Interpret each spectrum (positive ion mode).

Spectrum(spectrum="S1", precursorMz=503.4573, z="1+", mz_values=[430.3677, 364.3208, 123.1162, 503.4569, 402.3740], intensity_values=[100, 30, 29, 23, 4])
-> Ion C32H59N2O2+; neutral C32H58N2O2, RDBE 5; structure open. RT = 15.8 min.
Peak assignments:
- 123.1162: C9H15+
- 364.3208: C23H42NO2+
- 430.3677: C28H48NO2+ (C4H11N lost)
- 503.4569: C32H59N2O2+ (precursor)

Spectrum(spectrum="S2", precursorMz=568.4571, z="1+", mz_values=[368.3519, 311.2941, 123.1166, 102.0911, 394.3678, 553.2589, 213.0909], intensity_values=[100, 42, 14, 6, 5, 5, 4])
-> Ion formula C33H62NO6+; adduct and structure open. Likely class: Fatty Acyls. (p = 0.99). RT = 15.9 min.
Peak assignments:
- 102.0911: C5H12NO+
- 123.1166: C9H15+
- 311.2941: C20H39O2+
- 368.3519: C23H46NO2+
- 394.3678: C25H48NO2+

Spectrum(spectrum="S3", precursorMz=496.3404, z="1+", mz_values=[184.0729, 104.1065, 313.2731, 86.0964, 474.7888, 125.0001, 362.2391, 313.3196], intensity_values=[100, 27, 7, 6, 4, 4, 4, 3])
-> LPC 16:0, C24H50NO7P, [M+H]+; lysophosphatidylcholine by its class-specific fragments. RT = 15.9 min.
Peak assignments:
- 86.0964: C5H12N+
- 104.1065: C5H14NO+
- 184.0729: C5H15NO4P+
- 313.2731: C19H37O3+

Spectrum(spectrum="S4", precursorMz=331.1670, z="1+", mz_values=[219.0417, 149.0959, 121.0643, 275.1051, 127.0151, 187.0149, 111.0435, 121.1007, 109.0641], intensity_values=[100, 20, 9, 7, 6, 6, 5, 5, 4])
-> Ion C16H28O5P+, likely [M+H]+ of C16H27O5P; structure open. Likely class: Organic phosphoric acids and derivatives. (p = 0.99). RT = 15.9 min.
Peak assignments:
- 111.0435: C6H7O2+
- 121.0643: C8H9O+
- 121.1007: C9H13+
- 127.0151: C2H8O4P+
- 149.0959: C10H13O+
- 187.0149: C7H8O4P+
- 219.0417: C8H12O5P+
Ranked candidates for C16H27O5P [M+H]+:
- (3,5-ditert-butyl-4-hydroxyphenyl) dimethyl phosphate, COP(=O)(OC)Oc1cc(C(C)(C)C)c(O)c(C(C)(C)C)c1: 0.50
- something else: 0.50

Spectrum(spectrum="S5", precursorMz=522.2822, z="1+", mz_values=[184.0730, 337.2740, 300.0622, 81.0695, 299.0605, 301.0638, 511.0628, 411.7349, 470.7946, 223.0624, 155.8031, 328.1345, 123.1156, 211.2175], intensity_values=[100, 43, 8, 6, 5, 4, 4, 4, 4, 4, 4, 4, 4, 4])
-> Ion C24H45NO9P+, likely [M+H]+ of C24H44NO9P; structure open. (p = 0.92). RT = 16.1 min.
Peak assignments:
- 81.0695: C6H9+
- 184.0730: C5H15NO4P+

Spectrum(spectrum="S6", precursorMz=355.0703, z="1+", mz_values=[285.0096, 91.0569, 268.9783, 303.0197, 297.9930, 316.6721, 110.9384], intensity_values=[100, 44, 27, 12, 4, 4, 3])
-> Unknown. RT = 16.1 min

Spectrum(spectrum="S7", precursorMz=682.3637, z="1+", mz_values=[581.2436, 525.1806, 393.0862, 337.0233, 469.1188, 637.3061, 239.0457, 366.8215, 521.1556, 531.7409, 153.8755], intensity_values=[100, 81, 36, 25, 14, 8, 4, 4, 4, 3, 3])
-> Unknown. RT = 16.2 min

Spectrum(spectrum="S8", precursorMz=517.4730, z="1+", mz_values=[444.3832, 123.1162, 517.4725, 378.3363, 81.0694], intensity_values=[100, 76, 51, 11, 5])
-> Formula only (level 4): C33H60N2O2, [M+H]+. RT = 16.2 min.
Peak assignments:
- 81.0694: C6H9+
- 123.1162: C9H15+
- 378.3363: C24H44NO2+
- 444.3832: C29H50NO2+ (C4H11N lost)
- 517.4725: C33H61N2O2+ (precursor)

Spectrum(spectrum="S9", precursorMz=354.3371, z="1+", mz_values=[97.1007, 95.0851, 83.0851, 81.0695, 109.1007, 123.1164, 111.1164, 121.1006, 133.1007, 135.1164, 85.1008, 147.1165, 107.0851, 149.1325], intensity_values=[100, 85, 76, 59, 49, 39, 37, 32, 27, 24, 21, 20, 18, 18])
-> Ion formula C22H44NO2+; adduct and structure open. (p = 0.96). RT = 16.2 min.
Peak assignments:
- 81.0695: C6H9+
- 83.0851: C6H11+
- 85.1008: C6H13+
- 95.0851: C7H11+
- 97.1007: C7H13+
- 107.0851: C8H11+
- 109.1007: C8H13+
- 111.1164: C8H15+
- 121.1006: C9H13+
- 123.1164: C9H15+
- 133.1007: C10H13+
- 135.1164: C10H15+
- 147.1165: C11H15+
- 149.1325: C11H17+

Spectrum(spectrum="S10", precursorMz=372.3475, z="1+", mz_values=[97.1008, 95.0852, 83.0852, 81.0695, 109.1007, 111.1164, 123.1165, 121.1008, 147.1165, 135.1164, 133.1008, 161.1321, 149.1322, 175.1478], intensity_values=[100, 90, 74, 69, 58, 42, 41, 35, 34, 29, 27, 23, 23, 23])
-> Ion formula C22H46NO3+; adduct and structure open. (p = 1.00). RT = 16.2 min.
Peak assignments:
- 81.0695: C6H9+
- 83.0852: C6H11+
- 95.0852: C7H11+
- 97.1008: C7H13+
- 109.1007: C8H13+
- 111.1164: C8H15+
- 121.1008: C9H13+
- 123.1165: C9H15+
- 133.1008: C10H13+
- 135.1164: C10H15+
- 147.1165: C11H15+
- 149.1322: C11H17+
- 161.1321: C12H17+
- 175.1478: C13H19+

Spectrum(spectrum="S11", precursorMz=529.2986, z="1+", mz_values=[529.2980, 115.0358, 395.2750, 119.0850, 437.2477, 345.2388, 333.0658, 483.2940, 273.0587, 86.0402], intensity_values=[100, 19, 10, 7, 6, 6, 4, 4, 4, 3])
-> Ion C25H46NaO10+, likely [M+Na]+ of C25H46O10; structure open. (p = 0.98). RT = 16.3 min.
Peak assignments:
- 115.0358: C3H8NaO3+
- 119.0850: C9H11+
- 273.0587: C11H13O8+
- 345.2388: C20H34NaO3+
- 395.2750: C21H40NaO5+
- 529.2980: C25H46NaO10+ (precursor)

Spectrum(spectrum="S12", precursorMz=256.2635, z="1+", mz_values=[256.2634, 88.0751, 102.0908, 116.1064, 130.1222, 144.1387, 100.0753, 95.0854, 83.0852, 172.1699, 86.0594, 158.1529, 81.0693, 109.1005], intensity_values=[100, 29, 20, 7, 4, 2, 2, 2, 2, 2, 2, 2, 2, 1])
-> Level 3: C16H33NO | [M+H]+ | Palmitamide or isomer | CCCCCCCCCCCCCCCC(N)=O Lipid shorthand: FA 16:0 amide. Chain, branch and double-bond positions are not determined. RT = 16.4 min.
Peak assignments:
- 81.0693: C6H9+
- 83.0852: C6H11+
- 86.0594: C4H8NO+
- 88.0751: C4H10NO+
- 95.0854: C7H11+
- 100.0753: C5H10NO+
- 102.0908: C5H12NO+
- 109.1005: C8H13+
- 116.1064: C6H14NO+
- 130.1222: C7H16NO+
- 144.1387: C8H18NO+
- 158.1529: C9H20NO+ (C7H14 lost)
- 172.1699: C10H22NO+ (C6H12 lost)
- 256.2634: C16H34NO+ (precursor)

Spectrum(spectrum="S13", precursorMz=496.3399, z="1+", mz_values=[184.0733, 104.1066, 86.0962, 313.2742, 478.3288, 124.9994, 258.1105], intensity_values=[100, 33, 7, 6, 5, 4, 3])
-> Level 3: LPC 16:0 | C24H50NO7P | [M+H]+. Branching and the place of the chain on the backbone are not determined. RT = 16.4 min.
Peak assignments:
- 86.0962: C5H12N+
- 104.1066: C5H14NO+
- 184.0733: C5H15NO4P+
- 478.3288: C24H49NO6P+ (H2O lost)

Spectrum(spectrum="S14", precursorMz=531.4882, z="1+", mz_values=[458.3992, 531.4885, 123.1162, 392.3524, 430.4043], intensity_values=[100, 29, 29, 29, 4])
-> No confident match or formula. RT = 16.4 min

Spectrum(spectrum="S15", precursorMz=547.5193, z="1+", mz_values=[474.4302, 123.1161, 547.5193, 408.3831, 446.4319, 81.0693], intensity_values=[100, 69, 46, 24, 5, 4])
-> Ion C35H67N2O2+, likely [M+H]+ of C35H66N2O2; structure open. (p = 0.92). RT = 16.5 min.
Peak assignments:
- 81.0693: C6H9+
- 123.1161: C9H15+
- 408.3831: C26H50NO2+
- 474.4302: C31H56NO2+ (C4H11N lost)
- 547.5193: C35H67N2O2+ (precursor)
Ranked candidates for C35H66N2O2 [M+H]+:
- CCCCCCCCCCCCCCCCCCCCCCC1CC(=O)N(C2CC(C)(C)NC(C)(C)C2)C1=O (in silico): 0.18
- CCCCCCCCCCCCCCCCC(C)C(C)CC1C(=O)N(C2CC(C)(C)NC(C)(C)C2)C(=O)C1C: 0.05
- CCCCCCCCCCCCCCCCCCC(C)CC1C(=O)N(C2CC(C)(C)NC(C)(C)C2)C(=O)C1C: 0.04
- something else: 0.73

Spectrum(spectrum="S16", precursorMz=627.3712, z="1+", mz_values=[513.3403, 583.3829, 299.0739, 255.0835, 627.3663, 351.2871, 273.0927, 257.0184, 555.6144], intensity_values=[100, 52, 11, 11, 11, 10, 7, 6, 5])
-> No annotation. RT = 16.5 min

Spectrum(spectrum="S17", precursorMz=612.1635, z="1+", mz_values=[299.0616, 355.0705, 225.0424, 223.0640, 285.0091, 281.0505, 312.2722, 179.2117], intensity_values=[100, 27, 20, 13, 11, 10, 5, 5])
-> Not annotated. RT = 16.5 min

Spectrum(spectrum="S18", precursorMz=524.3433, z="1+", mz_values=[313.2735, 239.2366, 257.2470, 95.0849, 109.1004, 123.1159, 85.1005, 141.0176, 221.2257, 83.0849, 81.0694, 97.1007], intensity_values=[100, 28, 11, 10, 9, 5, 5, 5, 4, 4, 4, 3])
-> Ion C25H50NO10+, likely [M+NH4]+ of C25H46O10; structure open. (p = 0.98). RT = 16.7 min.
Peak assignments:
- 85.1005: C6H13+
- 95.0849: C7H11+
- 109.1004: C8H13+
- 123.1159: C9H15+
- 141.0176: C6H5O4+
- 221.2257: C16H29+
- 239.2366: C16H31O+
- 257.2470: C16H33O2+
- 313.2735: C19H37O3+
Ranked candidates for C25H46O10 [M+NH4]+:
- CCCCCCCCCCCCCCCC(=O)OCC(O)COC1OC(C(=O)O)C(O)C(O)C1O (in silico): 0.15
- CCCCCCCCCCCCCCCC(=O)OCC(CO)OC1OC(C(=O)O)C(O)C(O)C1O (in silico): 0.05
- something else: 0.80

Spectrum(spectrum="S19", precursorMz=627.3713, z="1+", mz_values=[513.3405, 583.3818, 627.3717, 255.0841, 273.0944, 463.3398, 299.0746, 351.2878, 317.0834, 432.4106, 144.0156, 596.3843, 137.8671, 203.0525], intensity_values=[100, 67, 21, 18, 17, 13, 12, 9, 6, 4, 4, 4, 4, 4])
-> No confident match or formula. RT = 16.7 min

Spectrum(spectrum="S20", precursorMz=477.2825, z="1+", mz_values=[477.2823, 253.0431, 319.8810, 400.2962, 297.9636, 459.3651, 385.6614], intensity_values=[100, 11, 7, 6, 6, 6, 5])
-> No annotation. RT = 17.1 min

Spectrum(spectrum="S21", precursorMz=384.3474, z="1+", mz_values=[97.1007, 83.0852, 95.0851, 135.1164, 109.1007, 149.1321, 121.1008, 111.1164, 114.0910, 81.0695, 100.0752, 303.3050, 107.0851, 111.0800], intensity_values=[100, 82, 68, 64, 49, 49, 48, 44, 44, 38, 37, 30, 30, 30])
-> Ion C23H46NO3+, likely [M+H]+ of C23H45NO3; structure open. Likely class: Fatty Acyls. (p = 0.97). RT = 17.2 min.
Peak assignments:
- 81.0695: C6H9+
- 83.0852: C6H11+
- 95.0851: C7H11+
- 97.1007: C7H13+
- 100.0752: C5H10NO+
- 107.0851: C8H11+
- 109.1007: C8H13+
- 111.0800: C7H11O+
- 111.1164: C8H15+
- 114.0910: C6H12NO+
- 121.1008: C9H13+
- 135.1164: C10H15+
- 149.1321: C11H17+
Ranked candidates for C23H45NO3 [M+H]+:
- 23-amino-23-oxotricosanoic acid, NC(=O)CCCCCCCCCCCCCCCCCCCCCC(=O)O: 0.13
- something else: 0.87

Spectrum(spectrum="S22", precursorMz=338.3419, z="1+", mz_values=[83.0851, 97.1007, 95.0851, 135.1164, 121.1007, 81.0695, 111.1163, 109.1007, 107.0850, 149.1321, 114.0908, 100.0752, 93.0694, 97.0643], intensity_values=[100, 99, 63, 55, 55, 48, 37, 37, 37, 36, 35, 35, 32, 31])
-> Ion formula C22H44NO+; adduct and structure open. (p = 1.00). RT = 17.2 min.
Peak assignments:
- 81.0695: C6H9+
- 83.0851: C6H11+
- 93.0694: C7H9+
- 95.0851: C7H11+
- 97.0643: C6H9O+
- 97.1007: C7H13+
- 100.0752: C5H10NO+
- 107.0850: C8H11+
- 109.1007: C8H13+
- 111.1163: C8H15+
- 114.0908: C6H12NO+
- 121.1007: C9H13+
- 135.1164: C10H15+
- 149.1321: C11H17+

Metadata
Organism: Sorghum bicolor
Mass spectrometer: Orbitrap Fusion
Sample metadata: method: HSS T3 reversed-phase LC, positive ESI, Orbitrap Fusion; material: root; strain: accession PI29
Data set: Sorghum Root Metabolomics
